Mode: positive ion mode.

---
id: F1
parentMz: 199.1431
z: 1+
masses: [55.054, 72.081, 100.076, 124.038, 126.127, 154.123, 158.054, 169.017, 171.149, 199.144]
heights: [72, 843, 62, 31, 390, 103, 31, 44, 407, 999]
label: ["C4H7+", "C4H10N+", "C5H10NO+ loss of C5H9NO", null, "C8H16N+ loss of C2H3NO2", "C9H16NO+ loss of CH3NO", null, null, "C9H19N2O+ loss of CO", "C10H19N2O2+ (precursor)"]
Annotation: Composition C10H19N2O2+; not identified further. Likely class: Carboxylic acids and derivatives. (p = 1.00). Eluted at 2.4 min.

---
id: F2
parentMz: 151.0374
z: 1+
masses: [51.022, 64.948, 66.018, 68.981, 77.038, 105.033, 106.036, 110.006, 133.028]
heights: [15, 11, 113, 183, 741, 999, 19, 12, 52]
label: [null, null, null, null, "C6H5+ loss of C2H2O3", "C7H5O+ loss of CH2O2", null, null, "C8H5O2+ loss of H2O"]
Annotation: Composition C8H7O3+; not identified further. (p = 0.91). Eluted at 2.4 min.

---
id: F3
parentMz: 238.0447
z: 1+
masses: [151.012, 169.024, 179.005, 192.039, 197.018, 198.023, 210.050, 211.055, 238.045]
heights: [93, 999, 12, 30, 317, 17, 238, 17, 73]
label: [null, "C6H5N2O4+ loss of C3H3NO", null, null, "C7H5N2O5+ loss of C2H3N", null, "C8H8N3O4+ loss of CO", null, "C9H8N3O5+ (precursor)"]
Annotation: Formula only (level 4): ion C9H8N3O5+; adduct uncertain. Eluted at 2.6 min.

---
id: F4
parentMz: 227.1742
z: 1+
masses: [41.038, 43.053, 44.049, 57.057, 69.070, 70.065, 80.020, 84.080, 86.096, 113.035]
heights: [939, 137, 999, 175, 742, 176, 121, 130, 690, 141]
label: ["C3H5+", "C3H7+", "C2H6N+", null, "C5H9+", "C4H8N+", null, "C5H10N+", "C5H12N+", "C4H5N2O2+"]
Annotation: C12H23N2O2+; most likely C12H22N2O2 as [M+H]+. No structure assigned. Likely class: Carboxylic acids and derivatives. (p = 0.95). Eluted at 3.2 min.
Ranked candidates for C12H22N2O2 [M+H]+: Cyclo(L-leucyl-leucyl), CC(C)CC1NC(=O)C(CC(C)C)NC1=O 0.15; Cyclo-(Leu-Ile), CCC(C)C1N=C(O)C(CC(C)C)N=C1O 0.10; none of these 0.75

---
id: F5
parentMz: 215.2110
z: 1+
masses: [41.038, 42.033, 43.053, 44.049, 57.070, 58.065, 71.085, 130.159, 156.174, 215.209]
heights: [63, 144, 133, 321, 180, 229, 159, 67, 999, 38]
label: ["C3H5+", null, "C3H7+", "C2H6N+", "C4H9+", "C3H8N+", "C5H11+", "C8H20N+ loss of C4H7NO", "C10H22N+ loss of C2H5NO", "C12H27N2O+ (precursor)"]
Annotation: C12H27N2O+; most likely C12H26N2O as [M+H]+. No structure assigned. (p = 0.99). Eluted at 3.4 min.
Ranked candidates for C12H26N2O [M+H]+: 3-(octylamino)butanamide, CCCCCCCCNC(C)CC(N)=O 0.45; N-methyl-2-(octylamino)propanamide, CCCCCCCCNC(C)C(=O)NC 0.05; none of these 0.50

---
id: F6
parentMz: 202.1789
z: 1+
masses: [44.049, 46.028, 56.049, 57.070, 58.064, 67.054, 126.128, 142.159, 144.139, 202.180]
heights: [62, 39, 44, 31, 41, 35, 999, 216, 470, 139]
label: ["C2H6N+", null, "C3H6N+", null, "C3H8N+", null, "C8H16N+ loss of C3H8O2", "C9H20N+ loss of C2H4O2", "C8H18NO+ loss of C3H6O", "C11H24NO2+ (precursor)"]
Annotation: Composition C11H24NO2+; not identified further. (p = 0.99). Eluted at 3.4 min.

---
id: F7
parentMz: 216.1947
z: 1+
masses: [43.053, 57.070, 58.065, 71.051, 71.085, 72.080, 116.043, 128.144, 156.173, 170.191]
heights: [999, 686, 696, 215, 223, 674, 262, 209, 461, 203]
label: ["C3H7+", "C4H9+", "C3H8N+", null, "C5H11+", "C4H10N+", null, null, null, "C11H24N+ loss of CH2O2"]
Annotation: C12H26NO2+; most likely C12H25NO2 as [M+H]+. No structure assigned. (p = 0.94). Eluted at 3.6 min.

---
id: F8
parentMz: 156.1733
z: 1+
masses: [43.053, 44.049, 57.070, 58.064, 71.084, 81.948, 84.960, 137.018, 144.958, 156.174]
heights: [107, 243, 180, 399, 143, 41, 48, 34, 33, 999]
label: ["C3H7+", "C2H6N+", "C4H9+ loss of C6H13N", "C3H8N+ loss of C7H14", "C5H11+ loss of C5H11N", null, null, null, null, "C10H22N+ (precursor)"]
Annotation: Composition C10H22N+; not identified further. Possibly formed in the source. (p = 0.90). Eluted at 3.7 min.

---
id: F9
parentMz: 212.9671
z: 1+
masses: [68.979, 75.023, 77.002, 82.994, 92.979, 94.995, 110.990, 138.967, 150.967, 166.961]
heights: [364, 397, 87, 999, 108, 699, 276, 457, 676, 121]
label: ["C3HS+", null, null, "C4H3S+", null, "C5H3S+", "C5H3OS+", null, null, null]
Annotation: C8H4O3S2, seen as [M+H]+. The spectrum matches Tropodithietic Acid, O=C(O)c1c(=O)cccc2ssc12 (MSI level 2). Class: Hydrocarbon derivatives / Tropones. Eluted at 3.9 min.

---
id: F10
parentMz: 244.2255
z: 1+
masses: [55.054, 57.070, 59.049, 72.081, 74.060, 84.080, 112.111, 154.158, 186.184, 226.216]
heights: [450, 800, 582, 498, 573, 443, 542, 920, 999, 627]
label: ["C4H7+", "C4H9+", "C3H7O+", "C4H10N+", "C3H8NO+", "C5H10N+", "C7H14N+", "C10H20N+ loss of C4H10O2", "C11H24NO+ loss of C3H6O", "C14H28NO+ loss of H2O"]
Annotation: C14H30NO2+; most likely C14H29NO2 as [M+H]+. No structure assigned. (p = 0.89). Eluted at 4.2 min.

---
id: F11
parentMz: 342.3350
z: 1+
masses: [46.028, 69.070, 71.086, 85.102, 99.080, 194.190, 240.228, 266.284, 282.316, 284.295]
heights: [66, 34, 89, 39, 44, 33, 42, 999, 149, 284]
label: ["CH4NO+", null, "C5H11+", null, "C6H11O+", null, null, "C18H36N+ loss of C3H8O2", "C19H40N+ loss of C2H4O2", "C18H38NO+ loss of C3H6O"]
Annotation: C21H44NO2+; most likely C21H43NO2 as [M+H]+. No structure assigned. (p = 0.94). Eluted at 4.2 min.

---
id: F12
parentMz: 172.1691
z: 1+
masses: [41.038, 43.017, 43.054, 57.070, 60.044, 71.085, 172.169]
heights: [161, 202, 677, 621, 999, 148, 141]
label: ["C3H5+", "C2H3O+", "C3H7+", "C4H9+", "C2H6NO+", "C5H11+", "C10H22NO+ (precursor)"]
Annotation: Composition C10H22NO+; not identified further. (p = 1.00). Eluted at 4.3 min.

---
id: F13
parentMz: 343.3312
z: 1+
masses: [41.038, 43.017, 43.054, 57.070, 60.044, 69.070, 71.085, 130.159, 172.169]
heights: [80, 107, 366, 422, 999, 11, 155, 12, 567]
label: ["C3H5+", "C2H3O+", "C3H7+", "C4H9+", "C2H6NO+", null, "C5H11+", null, "C10H22NO+"]
Annotation: Composition C20H43N2O2+; not identified further. Likely class: Carboxylic acids and derivatives. (p = 1.00). Eluted at 4.3 min.

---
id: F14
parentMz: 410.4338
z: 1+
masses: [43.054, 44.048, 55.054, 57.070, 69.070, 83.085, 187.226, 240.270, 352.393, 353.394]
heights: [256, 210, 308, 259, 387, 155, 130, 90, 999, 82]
label: ["C3H7+", "C2H6N+", "C4H7+", "C4H9+", "C5H9+", "C6H11+", null, "C16H34N+", "C24H50N+ loss of C3H6O", null]
Annotation: Composition C27H56NO+; not identified further. (p = 0.98). Eluted at 4.9 min.

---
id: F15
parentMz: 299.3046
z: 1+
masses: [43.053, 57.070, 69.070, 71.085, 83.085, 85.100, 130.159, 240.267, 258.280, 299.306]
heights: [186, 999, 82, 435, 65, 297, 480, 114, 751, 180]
label: ["C3H7+", "C4H9+", "C5H9+", "C5H11+", "C6H11+", "C6H13+", "C8H20N+", "C16H34N+ loss of C2H5NO", "C16H36NO+ loss of C2H3N", "C18H39N2O+ (precursor)"]
Annotation: Composition C18H39N2O+; not identified further. (p = 0.99). Eluted at 4.9 min.

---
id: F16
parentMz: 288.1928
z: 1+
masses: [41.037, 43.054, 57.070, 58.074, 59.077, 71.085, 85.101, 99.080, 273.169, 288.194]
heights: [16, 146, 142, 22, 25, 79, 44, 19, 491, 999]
label: [null, "C3H7+", "C4H9+", null, null, "C5H11+", "C6H13+", null, "C15H24NNaO2+•", "C16H27NNaO2+ (precursor)"]
Annotation: Composition C16H27NNaO2+; not identified further. Another ion of the same compound would help confirm this. (p = 0.98). Eluted at 5.2 min.

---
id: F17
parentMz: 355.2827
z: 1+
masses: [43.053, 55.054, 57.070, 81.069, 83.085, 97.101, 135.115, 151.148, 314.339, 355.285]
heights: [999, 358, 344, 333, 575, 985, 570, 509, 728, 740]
label: ["C3H7+", "C4H7+", "C4H9+", null, "C6H11+", "C7H13+", null, "C11H19+", null, "C21H39O4+ (precursor)"]
Annotation: Composition C21H39O4+; not identified further. (p = 0.95). Eluted at 5.5 min.

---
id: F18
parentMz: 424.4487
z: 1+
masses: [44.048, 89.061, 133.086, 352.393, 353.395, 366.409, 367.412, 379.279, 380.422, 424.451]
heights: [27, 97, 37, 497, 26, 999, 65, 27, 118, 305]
label: [null, null, null, "C24H50N+ loss of C4H8O", null, "C25H52N+ loss of C3H6O", null, null, "C26H54N+ loss of C2H4O", "C28H58NO+ (precursor)"]
Annotation: Composition C28H58NO+; not identified further. (p = 0.99). Eluted at 5.7 min.

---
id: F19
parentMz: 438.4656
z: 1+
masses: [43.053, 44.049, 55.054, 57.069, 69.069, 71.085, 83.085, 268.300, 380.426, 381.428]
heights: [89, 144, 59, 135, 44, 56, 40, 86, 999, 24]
label: ["C3H7+", "C2H6N+", "C4H7+", "C4H9+", "C5H9+", "C5H11+", null, "C18H38N+", "C26H54N+ loss of C3H6O", null]
Annotation: Composition C29H60NO+; not identified further. (p = 0.99). Eluted at 6.2 min.

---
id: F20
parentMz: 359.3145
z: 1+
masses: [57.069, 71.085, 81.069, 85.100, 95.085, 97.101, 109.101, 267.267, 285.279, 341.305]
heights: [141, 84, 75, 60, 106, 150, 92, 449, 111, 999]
label: ["C4H9+", "C5H11+", null, "C6H13+", "C7H11+", "C7H13+", "C8H13+", "C18H35O+ loss of C3H8O3", "C18H37O2+ loss of C3H6O2", "C21H41O3+ loss of H2O"]
Annotation: [M+H]+ of MG 18:0, C21H42O4; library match, given at the level the spectrum supports. Compound class: monoacylglycerol. Eluted at 6.4 min.

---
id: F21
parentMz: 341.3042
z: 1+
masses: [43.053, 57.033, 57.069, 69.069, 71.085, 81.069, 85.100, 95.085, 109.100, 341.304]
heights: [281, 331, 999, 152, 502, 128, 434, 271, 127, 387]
label: ["C3H7+", "C3H5O+", "C4H9+", "C5H9+", "C5H11+", "C6H9+", "C6H13+", "C7H11+", "C8H13+", "C21H41O3+ (precursor)"]
Annotation: Composition C21H41O3+; not identified further. Likely class: Glycerolipids. (p = 1.00). Eluted at 6.5 min.

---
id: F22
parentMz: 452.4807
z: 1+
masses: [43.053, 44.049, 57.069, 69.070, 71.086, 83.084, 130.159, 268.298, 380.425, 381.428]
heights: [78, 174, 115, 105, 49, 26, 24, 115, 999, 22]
label: ["C3H7+", "C2H6N+", "C4H9+", "C5H9+", "C5H11+", null, null, "C18H38N+", "C26H54N+ loss of C4H8O", null]
Annotation: Composition C30H62NO+; not identified further. (p = 0.96). Eluted at 6.7 min.

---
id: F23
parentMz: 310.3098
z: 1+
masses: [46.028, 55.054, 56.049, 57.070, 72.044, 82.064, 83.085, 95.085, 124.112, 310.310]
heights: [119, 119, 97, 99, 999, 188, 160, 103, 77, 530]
label: ["CH4NO+", "C4H7+", "C3H6N+", "C4H9+", "C3H6NO+", "C5H8N+", "C6H11+", "C7H11+", "C8H14N+", "C20H40NO+ (precursor)"]
Annotation: C20H40NO+; most likely C20H39NO as [M+H]+. No structure assigned. (p = 0.93). Eluted at 6.9 min.
Ranked candidates for C20H39NO [M+H]+: CCCCCCCCCCCCCCCCCC=CC=NO (in silico) 0.09; CC(=CC=NO)CCCC(C)CCCC(C)CCCC(C)C 0.09; none of these 0.82

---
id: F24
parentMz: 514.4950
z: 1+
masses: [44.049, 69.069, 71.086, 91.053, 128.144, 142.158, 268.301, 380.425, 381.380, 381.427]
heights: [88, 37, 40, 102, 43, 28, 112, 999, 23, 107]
label: ["C2H6N+", null, null, null, "C8H18N+", null, "C18H38N+", "C26H54N+", null, null]
Annotation: Composition C35H64NO+; not identified further. (p = 0.91). Eluted at 8.4 min.

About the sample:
Organism or sample type: Phaeobacter piscinae
MS platform: 6540 Q-TOF LC/MS
Strain: S26
Time: 72 h
Genome: PRJNA266107
Genotype: wild type
Study: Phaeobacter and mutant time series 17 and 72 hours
Tags: Marine, Bacteria, Phaeobacter, Tropodithietic acid
Repository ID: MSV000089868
